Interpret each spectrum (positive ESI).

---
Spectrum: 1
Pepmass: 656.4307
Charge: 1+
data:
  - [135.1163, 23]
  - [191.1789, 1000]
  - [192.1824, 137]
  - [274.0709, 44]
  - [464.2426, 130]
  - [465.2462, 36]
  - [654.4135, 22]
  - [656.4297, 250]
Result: C42H58NO5+; most likely C42H57NO5 as [M+H]+. No structure assigned. Likely class: Prenol lipids. It comes off at 1072 s.
Peaks: m/z 274.0709 C14H12NO5+; m/z 464.2426 C28H34NO5+ loss of C14H24; m/z 656.4297 C42H58NO5+ precursor

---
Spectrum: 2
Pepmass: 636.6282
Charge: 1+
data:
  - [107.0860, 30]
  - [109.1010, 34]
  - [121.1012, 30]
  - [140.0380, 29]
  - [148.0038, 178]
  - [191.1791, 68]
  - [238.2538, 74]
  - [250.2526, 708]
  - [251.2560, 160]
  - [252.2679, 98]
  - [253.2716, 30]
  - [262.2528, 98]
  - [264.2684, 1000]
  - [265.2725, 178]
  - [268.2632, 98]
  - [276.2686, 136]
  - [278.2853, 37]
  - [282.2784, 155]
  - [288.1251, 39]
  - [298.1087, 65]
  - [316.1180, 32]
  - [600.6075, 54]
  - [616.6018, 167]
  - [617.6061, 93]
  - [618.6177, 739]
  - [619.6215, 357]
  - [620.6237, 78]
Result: Fragments are those of a ceramide. Mass fits Cer 41:1;O2, C41H81NO3, as [M+H]+. Sum composition; the individual chains are not resolved. It comes off at 1063 s.
Peaks: m/z 250.2526 C17H32N+; m/z 252.2679 C17H34N+; m/z 262.2528 C18H32N+; m/z 264.2684 C18H34N+; m/z 268.2632 C17H34NO+; m/z 276.2686 C19H34N+; m/z 282.2784 C18H36NO+; m/z 600.6075 C41H78NO+ loss of 2 H2O; m/z 618.6177 C41H80NO2+ loss of H2O

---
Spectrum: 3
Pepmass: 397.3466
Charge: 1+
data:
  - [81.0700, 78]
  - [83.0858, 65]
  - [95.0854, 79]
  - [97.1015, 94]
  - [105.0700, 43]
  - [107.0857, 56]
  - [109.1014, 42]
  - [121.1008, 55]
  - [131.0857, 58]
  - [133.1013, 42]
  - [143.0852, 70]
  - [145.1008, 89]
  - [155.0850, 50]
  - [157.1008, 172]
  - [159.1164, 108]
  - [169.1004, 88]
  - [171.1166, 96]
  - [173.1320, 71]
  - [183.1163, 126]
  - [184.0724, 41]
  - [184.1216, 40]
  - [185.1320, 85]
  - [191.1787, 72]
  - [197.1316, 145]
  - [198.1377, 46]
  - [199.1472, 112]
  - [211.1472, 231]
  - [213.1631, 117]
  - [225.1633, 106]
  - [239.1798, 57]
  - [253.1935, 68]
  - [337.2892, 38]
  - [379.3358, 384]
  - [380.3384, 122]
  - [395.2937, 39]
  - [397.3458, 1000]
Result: Ion formula C28H45O+; adduct and structure open. Likely class: Steroids and steroid derivatives. It comes off at 991 s.
Peaks: m/z 81.0700 C6H9+; m/z 83.0858 C6H11+; m/z 95.0854 C7H11+; m/z 97.1015 C7H13+; m/z 105.0700 C8H9+; m/z 107.0857 C8H11+; m/z 109.1014 C8H13+; m/z 121.1008 C9H13+; m/z 131.0857 C10H11+; m/z 133.1013 C10H13+; m/z 143.0852 C11H11+; m/z 145.1008 C11H13+; m/z 155.0850 C12H11+; m/z 157.1008 C12H13+; m/z 159.1164 C12H15+; m/z 169.1004 C13H13+; m/z 171.1166 C13H15+; m/z 173.1320 C13H17+; m/z 183.1163 C14H15+; m/z 185.1320 C14H17+; m/z 197.1316 C15H17+; m/z 199.1472 C15H19+ loss of C13H26O; m/z 211.1472 C16H19+ loss of C12H26O; m/z 213.1631 C16H21+ loss of C12H24O; m/z 225.1633 C17H21+ loss of C11H24O; m/z 239.1798 C18H23+ loss of C10H22O; m/z 253.1935 C19H25+ loss of C9H20O; m/z 337.2892 C25H37+ loss of C3H8O; m/z 379.3358 C28H43+ loss of H2O; m/z 397.3458 C28H45O+ precursor

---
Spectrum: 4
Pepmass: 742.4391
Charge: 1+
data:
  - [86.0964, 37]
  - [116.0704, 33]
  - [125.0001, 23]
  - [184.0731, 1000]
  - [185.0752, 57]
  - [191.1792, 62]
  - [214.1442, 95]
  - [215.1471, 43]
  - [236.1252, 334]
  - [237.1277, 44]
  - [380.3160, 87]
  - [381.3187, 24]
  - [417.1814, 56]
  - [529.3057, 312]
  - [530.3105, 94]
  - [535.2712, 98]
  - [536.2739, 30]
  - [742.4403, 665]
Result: PC 34:10, C42H64NO8P, [M+H]+; phosphatidylcholine by its class-specific fragments. Only the total of carbons and double bonds is known. It comes off at 1071 s.
Peaks: m/z 184.0731 C5H15NO4P+; m/z 214.1442 C11H20NO3+; m/z 380.3160 C23H42NO3+; m/z 417.1814 C23H30O5P+; m/z 529.3057 C31H46O5P+; m/z 742.4403 C42H65NO8P+ precursor

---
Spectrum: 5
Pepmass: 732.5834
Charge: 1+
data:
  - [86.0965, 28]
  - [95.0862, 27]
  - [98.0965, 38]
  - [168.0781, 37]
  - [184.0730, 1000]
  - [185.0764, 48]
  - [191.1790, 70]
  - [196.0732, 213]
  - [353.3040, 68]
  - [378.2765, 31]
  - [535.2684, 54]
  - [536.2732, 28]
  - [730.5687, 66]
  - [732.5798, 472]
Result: C41H83NO7P+; most likely C41H82NO7P as [M+H]+. No structure assigned. It comes off at 1062 s.
Peaks: m/z 184.0730 C5H15NO4P+; m/z 196.0732 C6H15NO4P+; m/z 353.3040 C22H41O3+; m/z 732.5798 C41H83NO7P+ precursor

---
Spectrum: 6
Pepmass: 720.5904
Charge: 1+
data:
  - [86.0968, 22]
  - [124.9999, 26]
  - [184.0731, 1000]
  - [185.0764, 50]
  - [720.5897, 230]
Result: [M+H]+ of PC O-32:0, C40H82NO7P (rule-based lipid annotation). It comes off at 1046 s.
Peaks: m/z 184.0731 C5H15NO4P+; m/z 720.5897 C40H83NO7P+ precursor

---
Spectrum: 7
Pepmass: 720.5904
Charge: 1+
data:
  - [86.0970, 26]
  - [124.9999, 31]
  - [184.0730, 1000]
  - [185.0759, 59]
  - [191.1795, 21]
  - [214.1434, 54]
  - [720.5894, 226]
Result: ether phosphatidylcholine; PC O-32:0; C40H82NO7P; [M+H]+. It comes off at 1079 s.
Peaks: m/z 184.0730 C5H15NO4P+; m/z 214.1434 C11H20NO3+; m/z 720.5894 C40H83NO7P+ precursor

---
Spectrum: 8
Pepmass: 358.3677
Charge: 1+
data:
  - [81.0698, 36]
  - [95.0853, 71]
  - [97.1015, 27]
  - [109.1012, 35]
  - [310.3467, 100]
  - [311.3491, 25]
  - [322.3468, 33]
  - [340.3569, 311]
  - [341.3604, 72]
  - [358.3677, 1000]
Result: C22H48NO2+; most likely C22H47NO2 as [M+H]+. No structure assigned. It comes off at 978 s.
Peaks: m/z 81.0698 C6H9+; m/z 95.0853 C7H11+; m/z 97.1015 C7H13+; m/z 109.1012 C8H13+; m/z 310.3467 C21H44N+ loss of CH4O2; m/z 322.3468 C22H44N+ loss of 2 H2O; m/z 340.3569 C22H46NO+ loss of H2O; m/z 358.3677 C22H48NO2+ precursor

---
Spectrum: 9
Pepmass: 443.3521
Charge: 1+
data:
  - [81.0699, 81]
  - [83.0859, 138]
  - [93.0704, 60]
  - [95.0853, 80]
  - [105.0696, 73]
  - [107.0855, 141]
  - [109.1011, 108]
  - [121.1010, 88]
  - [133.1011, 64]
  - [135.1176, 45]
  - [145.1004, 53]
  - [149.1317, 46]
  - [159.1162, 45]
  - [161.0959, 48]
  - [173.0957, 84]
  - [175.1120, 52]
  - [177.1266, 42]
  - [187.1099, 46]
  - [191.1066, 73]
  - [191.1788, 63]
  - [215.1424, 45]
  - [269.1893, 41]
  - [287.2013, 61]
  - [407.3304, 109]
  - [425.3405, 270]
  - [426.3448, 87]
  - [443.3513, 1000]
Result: Ion formula C29H47O3+; adduct and structure open. Likely class: Steroids and steroid derivatives. It comes off at 1008 s.
Peaks: m/z 81.0699 C6H9+; m/z 83.0859 C6H11+; m/z 93.0704 C7H9+; m/z 95.0853 C7H11+; m/z 105.0696 C8H9+; m/z 107.0855 C8H11+; m/z 109.1011 C8H13+; m/z 121.1010 C9H13+; m/z 133.1011 C10H13+; m/z 145.1004 C11H13+; m/z 149.1317 C11H17+; m/z 159.1162 C12H15+; m/z 161.0959 C11H13O+; m/z 173.0957 C12H13O+; m/z 175.1120 C12H15O+; m/z 177.1266 C12H17O+; m/z 191.1066 C12H15O2+; m/z 215.1424 C15H19O+; m/z 269.1893 C19H25O+ loss of C10H22O2; m/z 287.2013 C19H27O2+ loss of C10H20O; m/z 407.3304 C29H43O+ loss of 2 H2O; m/z 425.3405 C29H45O2+ loss of H2O; m/z 443.3513 C29H47O3+ precursor

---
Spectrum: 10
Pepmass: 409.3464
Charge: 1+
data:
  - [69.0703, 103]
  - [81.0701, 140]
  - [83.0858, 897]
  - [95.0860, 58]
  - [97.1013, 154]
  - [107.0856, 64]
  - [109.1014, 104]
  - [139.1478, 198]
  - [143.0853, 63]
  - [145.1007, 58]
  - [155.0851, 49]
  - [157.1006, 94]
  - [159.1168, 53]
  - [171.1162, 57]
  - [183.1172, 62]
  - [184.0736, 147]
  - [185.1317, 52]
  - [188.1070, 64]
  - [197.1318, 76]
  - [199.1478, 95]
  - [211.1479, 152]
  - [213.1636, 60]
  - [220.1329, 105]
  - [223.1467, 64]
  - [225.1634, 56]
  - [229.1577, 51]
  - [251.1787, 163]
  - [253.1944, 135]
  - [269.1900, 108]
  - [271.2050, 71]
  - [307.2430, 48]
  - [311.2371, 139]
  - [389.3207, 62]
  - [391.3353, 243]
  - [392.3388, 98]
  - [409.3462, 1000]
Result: Ion formula C29H45O+; adduct and structure open. Likely class: Steroids and steroid derivatives. It comes off at 1009 s.
Peaks: m/z 69.0703 C5H9+; m/z 81.0701 C6H9+; m/z 83.0858 C6H11+; m/z 95.0860 C7H11+; m/z 97.1013 C7H13+; m/z 107.0856 C8H11+; m/z 109.1014 C8H13+; m/z 139.1478 C10H19+; m/z 143.0853 C11H11+; m/z 145.1007 C11H13+; m/z 155.0851 C12H11+; m/z 157.1006 C12H13+; m/z 159.1168 C12H15+; m/z 171.1162 C13H15+; m/z 183.1172 C14H15+; m/z 185.1317 C14H17+; m/z 197.1318 C15H17+; m/z 199.1478 C15H19+; m/z 211.1479 C16H19+ loss of C13H26O; m/z 213.1636 C16H21+ loss of C13H24O; m/z 223.1467 C17H19+ loss of C12H26O; m/z 225.1634 C17H21+ loss of C12H24O; m/z 229.1577 C16H21O+ loss of C13H24; m/z 251.1787 C19H23+ loss of C10H22O; m/z 253.1944 C19H25+ loss of C10H20O; m/z 269.1900 C19H25O+ loss of C10H20; m/z 271.2050 C19H27O+ loss of C10H18; m/z 311.2371 C22H31O+ loss of C7H14; m/z 391.3353 C29H43+ loss of H2O; m/z 409.3462 C29H45O+ precursor

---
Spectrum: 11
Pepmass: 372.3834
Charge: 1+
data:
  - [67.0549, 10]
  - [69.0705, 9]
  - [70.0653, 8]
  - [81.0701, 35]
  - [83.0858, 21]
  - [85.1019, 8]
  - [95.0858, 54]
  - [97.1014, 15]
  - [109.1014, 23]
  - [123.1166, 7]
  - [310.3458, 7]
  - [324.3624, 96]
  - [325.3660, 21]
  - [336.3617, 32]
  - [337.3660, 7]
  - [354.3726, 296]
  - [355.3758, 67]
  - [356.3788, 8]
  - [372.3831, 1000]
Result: C23H50NO2+; most likely C23H49NO2 as [M+H]+. No structure assigned. It comes off at 1020 s.
Peaks: m/z 81.0701 C6H9+; m/z 83.0858 C6H11+; m/z 95.0858 C7H11+; m/z 97.1014 C7H13+; m/z 109.1014 C8H13+; m/z 324.3624 C22H46N+ loss of CH4O2; m/z 336.3617 C23H46N+ loss of 2 H2O; m/z 354.3726 C23H48NO+ loss of H2O; m/z 372.3831 C23H50NO2+ precursor

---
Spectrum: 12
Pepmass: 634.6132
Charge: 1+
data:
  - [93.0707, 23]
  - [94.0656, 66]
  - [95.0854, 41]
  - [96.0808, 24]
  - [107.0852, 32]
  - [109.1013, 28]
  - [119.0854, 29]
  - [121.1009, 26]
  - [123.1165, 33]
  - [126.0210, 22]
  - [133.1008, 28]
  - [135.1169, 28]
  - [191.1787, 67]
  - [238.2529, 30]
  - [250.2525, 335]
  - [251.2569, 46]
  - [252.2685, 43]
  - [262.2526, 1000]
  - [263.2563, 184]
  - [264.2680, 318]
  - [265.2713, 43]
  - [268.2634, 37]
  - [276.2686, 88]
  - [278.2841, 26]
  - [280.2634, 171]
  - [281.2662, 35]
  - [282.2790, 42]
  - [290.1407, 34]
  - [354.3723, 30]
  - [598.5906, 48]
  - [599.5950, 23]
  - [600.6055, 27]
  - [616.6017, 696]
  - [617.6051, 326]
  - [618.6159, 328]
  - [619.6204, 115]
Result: Fragments are those of a ceramide. Mass fits Cer 41:2;O2, C41H79NO3, as [M+H]+. It comes off at 1086 s.
Peaks: m/z 94.0656 C6H8N+; m/z 95.0854 C7H11+; m/z 250.2525 C17H32N+; m/z 252.2685 C17H34N+; m/z 262.2526 C18H32N+; m/z 264.2680 C18H34N+; m/z 276.2686 C19H34N+; m/z 280.2634 C18H34NO+; m/z 282.2790 C18H36NO+; m/z 598.5906 C41H76NO+ loss of 2 H2O; m/z 616.6017 C41H78NO2+ loss of H2O

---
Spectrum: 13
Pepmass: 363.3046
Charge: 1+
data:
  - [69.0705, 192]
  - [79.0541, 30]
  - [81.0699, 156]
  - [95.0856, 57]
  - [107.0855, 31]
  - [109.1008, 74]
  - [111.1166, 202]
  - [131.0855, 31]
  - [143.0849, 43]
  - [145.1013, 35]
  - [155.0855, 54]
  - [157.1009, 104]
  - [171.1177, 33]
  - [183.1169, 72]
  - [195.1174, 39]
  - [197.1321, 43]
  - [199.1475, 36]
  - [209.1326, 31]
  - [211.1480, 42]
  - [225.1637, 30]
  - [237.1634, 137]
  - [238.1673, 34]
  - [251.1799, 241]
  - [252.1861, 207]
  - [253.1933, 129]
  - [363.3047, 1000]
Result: Ion formula C27H39+; adduct and structure open. It comes off at 1049 s.
Peaks: m/z 69.0705 C5H9+; m/z 79.0541 C6H7+; m/z 81.0699 C6H9+; m/z 95.0856 C7H11+; m/z 107.0855 C8H11+; m/z 109.1008 C8H13+; m/z 111.1166 C8H15+; m/z 131.0855 C10H11+; m/z 143.0849 C11H11+; m/z 145.1013 C11H13+; m/z 155.0855 C12H11+; m/z 157.1009 C12H13+; m/z 183.1169 C14H15+ loss of C13H24; m/z 197.1321 C15H17+ loss of C12H22; m/z 199.1475 C15H19+ loss of C12H20; m/z 209.1326 C16H17+ loss of C11H22; m/z 211.1480 C16H19+ loss of C11H20; m/z 225.1637 C17H21+ loss of C10H18; m/z 237.1634 C18H21+ loss of C9H18; m/z 251.1799 C19H23+ loss of C8H16; m/z 252.1861 C19H24+•; m/z 253.1933 C19H25+ loss of C8H14; m/z 363.3047 C27H39+ precursor

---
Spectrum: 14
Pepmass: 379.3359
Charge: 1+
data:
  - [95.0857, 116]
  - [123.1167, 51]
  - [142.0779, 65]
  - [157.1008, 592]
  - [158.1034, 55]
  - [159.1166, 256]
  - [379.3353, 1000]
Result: Tentative composition C28H43+. It comes off at 991 s.
Peaks: m/z 95.0857 C7H11+; m/z 123.1167 C9H15+; m/z 142.0779 C11H10+•; m/z 157.1008 C12H13+; m/z 159.1166 C12H15+; m/z 379.3353 C28H43+ precursor

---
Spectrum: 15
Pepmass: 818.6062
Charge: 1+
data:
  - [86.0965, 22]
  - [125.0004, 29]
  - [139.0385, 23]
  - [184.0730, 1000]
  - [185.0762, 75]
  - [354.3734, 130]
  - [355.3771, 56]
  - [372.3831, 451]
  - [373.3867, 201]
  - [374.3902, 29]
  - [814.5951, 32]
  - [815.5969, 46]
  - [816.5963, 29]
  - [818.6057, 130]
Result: Lipid: PC O-40:7 (C48H84NO7P, [M+H]+). Only the total of carbons and double bonds is known. It comes off at 1008 s.
Peaks: m/z 184.0730 C5H15NO4P+; m/z 354.3734 C23H48NO+; m/z 372.3831 C23H50NO2+; m/z 818.6057 C48H85NO7P+ precursor

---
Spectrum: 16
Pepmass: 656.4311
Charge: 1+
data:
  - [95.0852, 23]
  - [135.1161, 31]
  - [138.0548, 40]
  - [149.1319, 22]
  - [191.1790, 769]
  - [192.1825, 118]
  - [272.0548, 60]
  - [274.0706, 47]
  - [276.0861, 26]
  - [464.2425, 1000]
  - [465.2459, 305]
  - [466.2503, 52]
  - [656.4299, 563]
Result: C42H58NO5+; most likely C42H57NO5 as [M+H]+. No structure assigned. Likely class: Prenol lipids. It comes off at 1014 s.
Peaks: m/z 272.0548 C14H10NO5+; m/z 274.0706 C14H12NO5+; m/z 464.2425 C28H34NO5+ loss of C14H24; m/z 656.4299 C42H58NO5+ precursor

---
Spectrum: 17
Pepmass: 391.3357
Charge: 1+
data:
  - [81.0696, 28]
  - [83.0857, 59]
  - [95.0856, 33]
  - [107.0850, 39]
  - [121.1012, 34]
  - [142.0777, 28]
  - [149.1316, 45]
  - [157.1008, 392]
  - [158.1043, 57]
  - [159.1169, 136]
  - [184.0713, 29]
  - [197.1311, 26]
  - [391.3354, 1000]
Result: Ion formula C29H43+; adduct and structure open. Another ion of the same compound would help confirm this. It comes off at 1009 s.
Peaks: m/z 81.0696 C6H9+; m/z 83.0857 C6H11+; m/z 95.0856 C7H11+; m/z 107.0850 C8H11+; m/z 121.1012 C9H13+; m/z 149.1316 C11H17+; m/z 157.1008 C12H13+; m/z 159.1169 C12H15+; m/z 197.1311 C15H17+ loss of C14H26; m/z 391.3354 C29H43+ precursor

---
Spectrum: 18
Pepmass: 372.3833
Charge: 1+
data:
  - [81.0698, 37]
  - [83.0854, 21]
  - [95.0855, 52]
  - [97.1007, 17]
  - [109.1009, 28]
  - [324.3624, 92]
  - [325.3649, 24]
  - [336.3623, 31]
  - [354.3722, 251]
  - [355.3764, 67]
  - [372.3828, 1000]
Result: C23H50NO2+; most likely C23H49NO2 as [M+H]+. No structure assigned. It comes off at 988 s.
Peaks: m/z 81.0698 C6H9+; m/z 83.0854 C6H11+; m/z 95.0855 C7H11+; m/z 97.1007 C7H13+; m/z 109.1009 C8H13+; m/z 324.3624 C22H46N+ loss of CH4O2; m/z 336.3623 C23H46N+ loss of 2 H2O; m/z 354.3722 C23H48NO+ loss of H2O; m/z 372.3828 C23H50NO2+ precursor

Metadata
Organism: Smenospongia (sponge)
Study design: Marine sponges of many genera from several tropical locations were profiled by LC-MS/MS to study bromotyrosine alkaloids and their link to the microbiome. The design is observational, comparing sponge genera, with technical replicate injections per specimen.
Sample: setting: Florida Keys; method: C18 reversed phase, positive ESI, Bruker ImpactII Qq-TOF; material: frozen sponge tissue; extract: dichloromethane-methanol (1:1)
Data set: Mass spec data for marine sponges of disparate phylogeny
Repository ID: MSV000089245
